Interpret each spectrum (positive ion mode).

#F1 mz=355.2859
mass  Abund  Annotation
81.0692  9  C6H9+
83.0857  7  C6H11+
95.0851  12  C7H11+
107.0874  7
135.1166  8  C10H15+
137.1300  11
147.1167  7  C11H15+
179.1787  14  C13H23+
245.2248  33  C18H29+
263.2389  81  C18H31O+ loss of C3H8O3
264.2429  16
331.3034  8
337.2738  31  C21H37O3+ loss of H2O
355.2839  100  C21H39O4+ (precursor)
Annotation?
Level 3: C21H38O4 | [M+H]+ | MG 18:2 or isomer. (monoacylglycerol). It comes off at 6.7 min.

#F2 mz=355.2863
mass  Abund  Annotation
81.0701  17  C6H9+
83.0854  9  C6H11+
95.0855  23  C7H11+
109.1001  13  C8H13+
135.1185  11  C10H15+
141.1293  8
163.1478  12  C12H19+
245.2249  43  C18H29+
246.2292  13
263.2392  100  C18H31O+ loss of C3H8O3
264.2407  25
337.2777  33
338.2785  10
355.2843  72  C21H39O4+ (precursor)
What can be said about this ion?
C21H39O4+; most likely C21H38O4 as [M+H]+. No structure assigned. Class: Fatty Acyls. Confidence 0.95. It comes off at 6.7 min.

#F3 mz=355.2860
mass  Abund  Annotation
83.0864  7  C6H11+
95.0872  15
121.1024  7  C9H13+
137.1331  5  C10H17+
151.1486  7  C11H19+
161.1287  5
165.1623  5  C12H21+
179.1788  6  C13H23+
245.2287  26  C18H29+
246.2294  12
263.2392  52  C18H31O+ loss of C3H8O3
264.2499  15
337.2751  16  C21H37O3+ loss of H2O
355.2821  100  C21H39O4+ (precursor)
Identity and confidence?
Tentative: MG 18:2 (C21H38O4, [M+H]+). Compound class: monoacylglycerol. It comes off at 6.7 min.

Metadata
Organism: Homo sapiens
Acquired on: impact
Sample metadata: extract: ethanol-water (9:1); clinical group: healthy; time: day 6; method: C18 reverse phase, ESI positive, Maxis Impact HD; material: feces
Study: Malawi Legume Study
Accession: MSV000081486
